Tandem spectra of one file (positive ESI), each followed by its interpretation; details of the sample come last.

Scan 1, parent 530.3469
MAJOR (>20%): 59.061 95.086 [C7H11+] 109.101 [C8H13+] 147.080 [C10H11O+] 161.096 [C11H13O+] 367.300 [C26H39O+] 395.295 [C27H39O2+] 452.316 [C29H42NO3+ (C2H6O3 lost)] 470.326 [C29H44NO4+ (C2H4O2 lost)]
MINOR (<20%): 81.070 [C6H9+] 83.086 [C6H11+] 121.101 [C9H13+] 123.117 [C9H15+] 137.132 [C10H17+] 151.148 [C11H19+] 163.149 [C12H19+] 177.164 [C13H21+] 180.065 [C9H10NO3+] 189.128 [C13H17O+] 191.179 [C14H23+] 203.143 [C14H19O+] 205.195 [C15H25+] 215.144 [C15H19O+] 217.159 [C15H21O+] 232.097 [C13H14NO3+] 234.112 [C13H16NO3+] 453.320 471.330
Assignment: C31H48NO6+; most likely C31H47NO6 as [M+H]+. No structure assigned. RT = 5.1 min

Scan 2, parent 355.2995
MAJOR (>20%): 69.070 [C5H9+] 73.029 81.070 [C6H9+] 89.060 95.086 [C7H11+] 105.070 [C8H9+] 107.086 [C8H11+] 109.101 [C8H13+] 119.086 [C9H11+] 121.101 [C9H13+] 123.117 [C9H15+] 125.096 [C8H13O+] 131.085 [C10H11+] 133.101 [C10H13+] 137.132 [C10H17+] 145.101 [C11H13+] 147.117 [C11H15+] 149.132 [C11H17+] 159.117 [C12H15+] 161.133 [C12H17+] 163.148 [C12H19+] 173.132 [C13H17+] 187.148 [C14H19+] 189.164 [C14H21+] 199.148 [C15H19+] 311.273 [C23H35+ (C2H4O lost)] 337.288 [C25H37+ (H2O lost)] 355.301 [C25H39O+ (precursor)]
Assignment: The ion is C25H39O+. RT = 5.1 min

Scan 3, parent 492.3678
MAJOR (>20%): 95.086 [C7H11+] 177.164 [C13H21+] 189.164 [C14H21+] 315.268 [C22H35O+] 397.310 [C27H41O2+ (C2H9NO3 lost)]
MINOR (<20%): 81.070 [C6H9+] 107.085 [C8H11+] 109.101 [C8H13+] 119.086 [C9H11+] 121.101 [C9H13+] 123.080 [C8H11O+] 123.117 [C9H15+] 133.101 [C10H13+] 135.117 [C10H15+] 145.101 [C11H13+] 147.117 [C11H15+] 149.133 [C11H17+] 159.117 [C12H15+] 163.148 [C12H19+] 203.179 [C15H23+] 205.195 [C15H25+] 215.180 [C16H23+] 231.211 [C17H27+] 271.241 [C20H31+] 273.257 [C20H33+] 297.257 [C22H33+] 379.300 [C27H39O+] 396.295
Assignment: The ion is C29H50NO5+. RT = 5.2 min

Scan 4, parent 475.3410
MAJOR (>20%): 95.086 [C7H11+] 109.101 [C8H13+] 177.164 [C13H21+] 379.300 [C27H39O+ (C2H8O4 lost)] 397.311 [C27H41O2+ (C2H6O3 lost)]
MINOR (<20%): 81.070 [C6H9+] 83.086 [C6H11+] 107.086 [C8H11+] 119.086 [C9H11+] 121.101 [C9H13+] 123.117 [C9H15+] 127.075 [C7H11O2+] 133.101 [C10H13+] 145.101 [C11H13+] 147.117 [C11H15+] 151.148 [C11H19+] 159.117 [C12H15+] 163.148 [C12H19+] 171.117 [C13H15+] 173.096 [C12H13O+] 173.132 [C13H17+] 185.132 [C14H17+] 189.164 [C14H21+] 201.127 [C14H17O+] 205.195 [C15H25+] 227.143 [C16H19O+] 337.289 [C25H37+] 380.305
Assignment: The ion is C29H47O5+. RT = 5.2 min

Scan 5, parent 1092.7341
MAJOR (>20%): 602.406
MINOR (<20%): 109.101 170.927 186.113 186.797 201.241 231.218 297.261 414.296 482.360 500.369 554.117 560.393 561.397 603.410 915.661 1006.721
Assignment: Not annotated. RT = 5.2 min

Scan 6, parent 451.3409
MAJOR (>20%): 57.034 [C3H5O+] 81.070 [C6H9+] 95.086 [C7H11+] 107.086 [C8H11+] 109.101 [C8H13+] 111.080 [C7H11O+] 121.101 [C9H13+] 123.117 [C9H15+] 133.101 [C10H13+] 135.117 [C10H15+] 137.132 [C10H17+] 147.117 [C11H15+] 149.132 [C11H17+] 151.148 [C11H19+] 161.132 [C12H17+] 163.148 [C12H19+] 175.148 [C13H19+] 177.164 [C13H21+] 189.164 [C14H21+] 203.180 [C15H23+] 205.195 [C15H25+] 245.226 [C18H29+] 273.257 [C20H33+] 311.273 337.288 [C25H37+] 355.300 [C25H39O+ (C2H8O4 lost)] 373.310 [C25H41O2+ (C2H6O3 lost)] 391.321 [C25H43O3+ (C2H4O2 lost)]
Assignment: The ion is C27H47O5+. RT = 5.2 min

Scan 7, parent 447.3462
MAJOR (>20%): 81.070 [C6H9+] 83.086 [C6H11+] 95.086 [C7H11+] 107.086 [C8H11+] 109.101 [C8H13+] 119.086 [C9H11+] 121.101 [C9H13+] 123.117 [C9H15+] 133.101 [C10H13+] 135.117 [C10H15+] 137.132 [C10H17+] 147.117 [C11H15+] 149.132 [C11H17+] 159.117 [C12H15+] 163.148 [C12H19+] 175.148 [C13H19+] 177.164 [C13H21+] 189.164 [C14H21+] 201.128 203.179 [C15H23+] 205.195 [C15H25+] 231.211 351.305 [C26H39+ (C2H8O4 lost)] 353.284 369.316 [C26H41O+ (C2H6O3 lost)] 371.293 411.287 413.305
Assignment: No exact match. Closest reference: 2alpha-acetoxy-3beta,22alpha-stictandiol, CC(=O)OC1CC2(C)C(CCC3(C)C2CCC2C4(C)CCC(C)(C)C(O)C4CCC23C)C(C)(C)C1O ([M+H]+ 503.4095), shifted by -56.0626 (-C4H8). 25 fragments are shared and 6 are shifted. Formula C28H46O4, [M+H]+. The scaffold is a hypothesis. RT = 5.2 min

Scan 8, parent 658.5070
MAJOR (>20%): 57.070 [C4H9+] 59.050 [C3H7O+] 71.086 [C5H11+] 85.101 [C6H13+] 89.060 [C4H9O2+] 103.075 [C5H11O2+] 147.102 [C7H15O3+]
MINOR (<20%): 69.070 73.065 [C4H9O+] 83.086 [C6H11+] 87.044 [C4H7O2+] 97.101 [C7H13+] 99.117 111.117 117.091 [C6H13O2+] 133.086 [C6H13O3+] 177.112 [C8H17O4+] 213.221 257.247 [C16H33O2+] 447.348 658.510 [C33H72NO11+ (precursor)]
Assignment: C33H72NO11+; most likely C33H68O11 as [M+NH4]+. No structure assigned. Likely class: Organooxygen compounds. RT = 5.2 min.
Ranked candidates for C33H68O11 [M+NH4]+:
  CCCCCCCCCCCCOCCOCCOCCOCCOCCOCCOCCOCCOCCOCCOC (0.50)
  CCCCCCCCCCCCOCCOCCCOCCOCCOCCOCCOCCOCCOCCOCCO (0.07)
  CCCCCCCCCCCCOCCOCCOCCOCCOCCOCCOCCOCCOCCOCCCO (0.03)
  something else (0.40)

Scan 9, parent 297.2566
MAJOR (>20%): 93.070 [C7H9+] 95.085 [C7H11+] 109.101 [C8H13+] 121.101 [C9H13+] 133.101 [C10H13+] 189.164 [C14H21+] 205.195 [C15H25+ (C7H8 lost)] 297.257 [C22H33+ (precursor)]
MINOR (<20%): 79.054 [C6H7+] 81.070 [C6H9+] 105.070 [C8H9+] 107.085 [C8H11+] 119.085 [C9H11+] 123.117 [C9H15+] 135.117 [C10H15+] 145.101 [C11H13+] 147.117 [C11H15+] 159.117 [C12H15+] 163.148 [C12H19+] 173.132 [C13H17+] 175.148 [C13H19+] 177.164 [C13H21+] 187.148 [C14H19+] 201.164 [C15H21+ (C7H12 lost)] 203.179 [C15H23+ (C7H10 lost)] 213.164 [C16H21+ (C6H12 lost)] 215.179 [C16H23+ (C6H10 lost)] 227.179 [C17H23+ (C5H10 lost)]
Assignment: The ion is C22H33+. RT = 5.2 min

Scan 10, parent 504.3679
MAJOR (>20%): 95.086 [C7H11+] 109.101 [C8H13+] 123.117 [C9H15+] 137.132 [C10H17+] 151.148 [C11H19+] 177.164 [C13H21+] 189.091 [C12H13O2+] 205.195 [C15H25+] 219.211 [C16H27+] 297.257 [C22H33+] 409.310 [C28H41O2+ (C2H9NO3 lost)] 427.321 [C28H43O3+ (C2H7NO2 lost)]
MINOR (<20%): 81.070 [C6H9+] 107.086 [C8H11+] 121.101 [C9H13+] 135.117 [C10H15+] 149.132 [C11H17+] 159.117 [C12H15+] 163.148 [C12H19+] 175.075 [C11H11O2+] 203.107 [C13H15O2+] 209.117 [C12H17O3+] 217.123 [C14H17O2+] 231.138 [C15H19O2+] 245.153 [C16H21O2+] 249.148 [C15H21O3+] 413.305 [C27H41O3+ (C3H9NO2 lost)] 428.324
Assignment: C30H50NO5+; most likely C30H46O5 as [M+NH4]+. No structure assigned. RT = 5.2 min

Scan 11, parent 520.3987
MAJOR (>20%): 95.086 [C7H11+] 109.101 [C8H13+] 177.164 [C13H21+] 393.279 397.311 415.320 [C27H43O3+] 443.316 [C28H43O4+ (C3H11NO lost)] 520.400 [C31H54NO5+ (precursor)]
MINOR (<20%): 81.070 [C6H9+] 121.101 [C9H13+] 123.117 [C9H15+] 133.101 [C10H13+] 137.132 [C10H17+] 151.148 [C11H19+] 163.148 [C12H19+] 189.164 [C14H21+] 205.195 [C15H25+] 209.117 [C12H17O3+] 219.210 [C16H27+] 237.148 [C14H21O3+] 251.163 [C15H23O3+] 291.194 [C18H27O3+] 305.210 [C19H29O3+] 383.297 411.291 416.323 471.311 492.403 [C30H54NO4+ (CO lost)]
Assignment: C31H54NO5+; most likely C31H50O5 as [M+NH4]+. No structure assigned. RT = 5.2 min

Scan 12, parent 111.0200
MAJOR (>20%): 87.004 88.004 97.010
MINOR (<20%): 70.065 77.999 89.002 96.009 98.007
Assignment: No confident match or formula. RT = 5.2 min

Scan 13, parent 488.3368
MAJOR (>20%): 95.084 109.100 351.268 [C25H35O+] 393.279 [C27H37O2+ (C2H9NO3 lost)] 411.289 [C27H39O3+ (C2H7NO2 lost)]
MINOR (<20%): 81.069 107.084 121.100 123.115 135.117 [C10H15+] 137.132 [C10H17+] 149.133 [C11H17+] 151.148 [C11H19+] 163.148 [C12H19+] 173.096 [C12H13O+] 177.164 [C13H21+] 187.112 [C13H15O+] 191.070 [C11H11O3+] 191.179 [C14H23+] 205.195 [C15H25+] 213.127 [C15H17O+] 227.143 [C16H19O+] 241.159 [C17H21O+] 269.152 365.284 [C26H37O+] 412.293 471.310 [C29H43O5+ (NH3 lost)] 488.338 [C29H46NO5+ (precursor)]
Assignment: C29H46NO5+; most likely C29H42O5 as [M+NH4]+. No structure assigned. RT = 5.2 min

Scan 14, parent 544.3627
MAJOR (>20%): 95.084 109.099 205.195 [C15H25+] 232.097 [C13H14NO3+] 234.112 [C13H16NO3+] 246.112 [C14H16NO3+] 266.138 [C14H20NO4+] 452.316 [C29H42NO3+ (C3H8O3 lost)] 484.343 [C30H46NO4+ (C2H4O2 lost)]
MINOR (<20%): 74.095 81.069 123.115 149.132 [C11H17+] 163.148 [C12H19+] 177.164 [C13H21+] 180.065 [C9H10NO3+] 186.091 [C12H12NO+] 206.081 [C11H12NO3+] 274.143 [C16H20NO3+] 278.138 [C15H20NO4+] 288.159 [C17H22NO3+] 300.159 [C18H22NO3+] 302.174 [C18H24NO3+] 306.170 [C17H24NO4+] 314.175 [C19H24NO3+] 328.190 [C20H26NO3+] 453.319 485.347
Assignment: C32H50NO6+; most likely C32H49NO6 as [M+H]+. No structure assigned. RT = 5.3 min

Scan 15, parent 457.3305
MAJOR (>20%): 81.070 [C6H9+] 95.085 [C7H11+] 109.101 [C8H13+] 119.086 [C9H11+] 121.101 [C9H13+] 123.117 [C9H15+] 133.101 [C10H13+] 145.101 [C11H13+] 177.164 [C13H21+] 205.195 [C15H25+] 379.299 [C27H39O+ (C2H6O3 lost)] 397.310 [C27H41O2+ (C2H4O2 lost)]
MINOR (<20%): 69.070 [C5H9+] 83.086 [C6H11+] 93.070 [C7H9+] 97.101 [C7H13+] 107.085 [C8H11+] 135.117 [C10H15+] 137.132 [C10H17+] 147.117 [C11H15+] 151.148 [C11H19+] 159.117 [C12H15+] 163.148 [C12H19+] 171.117 [C13H15+] 173.133 [C13H17+] 189.163 [C14H21+] 199.148 [C15H19+] 203.179 [C15H23+]
Assignment: The ion is C29H45O4+. Likely class: Prenol lipids. RT = 5.3 min.
Ranked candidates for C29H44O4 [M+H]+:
  CCC1(C)CCCC2(C)C1CCC1(C)C2CC(OC(C)=O)C23CC(O)C2C(C(C)=O)=CCC13 (0.10)
  something else (0.90)

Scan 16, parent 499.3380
MAJOR (>20%): 397.271 [C24H38NaO3+] 438.306 439.317 [C27H44NaO3+ (C2H4O2 lost)] 499.339 [C29H48NaO5+ (precursor)]
MINOR (<20%): 398.275 437.302 [C27H42NaO3+ (C2H6O2 lost)] 440.320
Assignment: C29H48NaO5+; most likely C29H48O5 as [M+Na]+. No structure assigned. RT = 5.3 min

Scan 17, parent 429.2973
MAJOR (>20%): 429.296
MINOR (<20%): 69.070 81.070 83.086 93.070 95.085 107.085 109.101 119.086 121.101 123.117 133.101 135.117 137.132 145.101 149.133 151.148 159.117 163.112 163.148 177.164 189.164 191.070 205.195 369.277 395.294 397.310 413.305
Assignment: Unassigned. RT = 5.3 min

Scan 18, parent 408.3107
MAJOR (>20%): 95.085 [C7H11+] 109.101 [C8H13+] 177.164 [C13H21+] 205.195 [C15H25+] 331.263 [C22H35O2+ (C2H7NO2 lost)] 349.274 [C22H37O3+ (C2H5NO lost)]
MINOR (<20%): 81.070 [C6H9+] 107.085 [C8H11+] 119.085 [C9H11+] 121.101 [C9H13+] 123.117 [C9H15+] 133.101 [C10H13+] 135.117 [C10H15+] 147.117 [C11H15+] 149.133 [C11H17+] 151.148 [C11H19+] 153.091 [C9H13O2+] 161.132 [C12H17+] 163.148 [C12H19+] 189.164 [C14H21+] 203.179 [C15H23+] 207.138 [C13H19O2+] 217.195 [C16H25+] 221.154 [C14H21O2+] 233.153 [C15H21O2+] 271.242 [C20H31+] 332.266 391.285 [C24H39O4+ (NH3 lost)]
Assignment: C24H42NO4+; most likely C24H38O4 as [M+NH4]+. No structure assigned. RT = 5.3 min

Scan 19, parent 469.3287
MAJOR (>20%): 57.034 [C3H5O+] 95.085 [C7H11+] 109.101 [C8H13+] 145.101 [C11H13+] 147.117 [C11H15+] 157.101 [C12H13+] 171.117 [C13H15+] 177.164 [C13H21+] 215.143 [C15H19O+] 283.241 [C21H31+] 367.300 [C26H39O+] 469.331 [C30H45O4+ (precursor)]
MINOR (<20%): 81.070 [C6H9+] 83.086 [C6H11+] 105.070 [C8H9+] 119.085 [C9H11+] 123.080 [C8H11O+] 123.117 [C9H15+] 151.148 [C11H19+] 159.117 [C12H15+] 163.148 [C12H19+] 173.133 [C13H17+] 175.075 [C11H11O2+] 185.132 [C14H17+] 323.273 [C24H35+] 349.289 [C26H37+] 368.303 427.282
Assignment: The ion is C30H45O4+. May be an in-source fragment. RT = 5.3 min

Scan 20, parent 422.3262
MAJOR (>20%): 177.164 [C13H21+] 189.164 [C14H21+] 205.195 [C15H25+] 345.279 [C23H37O2+ (C2H7NO2 lost)]
MINOR (<20%): 81.070 [C6H9+] 95.085 [C7H11+] 107.085 [C8H11+] 109.101 [C8H13+] 119.085 [C9H11+] 121.101 [C9H13+] 123.117 [C9H15+] 133.101 [C10H13+] 135.117 [C10H15+] 147.117 [C11H15+] 149.132 [C11H17+] 163.148 [C12H19+] 167.107 [C10H15O2+] 181.122 [C11H17O2+] 193.122 [C12H17O2+] 195.138 [C12H19O2+] 203.179 [C15H23+] 207.138 [C13H19O2+] 217.195 [C16H25+] 221.154 [C14H21O2+] 235.169 [C15H23O2+] 247.169 [C16H23O2+] 346.282 405.300 [C25H41O4+ (NH3 lost)]
Assignment: The ion is C25H44NO4+. RT = 5.3 min

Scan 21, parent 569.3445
MAJOR (>20%): 465.334 [C29H46NaO3+] 509.324 [C30H46NaO5+ (C2H4O2 lost)] 569.345 [C32H50NaO7+ (precursor)]
MINOR (<20%): 83.011 391.297 [C26H40NaO+] 435.287 [C27H40NaO3+] 466.338 510.327
Assignment: C32H50NaO7+; most likely C32H50O7 as [M+Na]+. No structure assigned. RT = 5.3 min

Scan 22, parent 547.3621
MAJOR (>20%): 81.070 [C6H9+] 95.086 [C7H11+] 109.101 [C8H13+] 123.117 [C9H15+] 145.101 [C11H13+] 151.148 [C11H19+] 163.148 [C12H19+] 177.164 [C13H21+] 203.180 [C15H23+] 205.195 [C15H25+] 217.123 [C14H17O2+] 231.138 [C15H19O2+] 243.138 [C16H19O2+] 325.288 [C24H37+] 367.300 [C26H39O+] 395.295 [C27H39O2+] 413.305 [C27H41O3+]
MINOR (<20%): 83.086 [C6H11+] 105.070 [C8H9+] 133.101 [C10H13+] 147.117 [C11H15+] 159.117 [C12H15+] 171.117 [C13H15+] 173.133 [C13H17+] 215.143 [C15H19O+] 245.153 [C16H21O2+] 397.311 [C27H41O2+] 469.330 [C30H45O4+ (C2H6O3 lost)]
Assignment: C32H51O7+; most likely C32H50O7 as [M+H]+. No structure assigned. RT = 5.3 min

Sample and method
Source given for the study: environmental samples
MS platform: Q Exactive
Preparation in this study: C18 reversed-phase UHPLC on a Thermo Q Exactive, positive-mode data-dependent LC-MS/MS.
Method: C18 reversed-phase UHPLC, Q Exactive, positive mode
Title: EMP 500 Metabolomics
Repository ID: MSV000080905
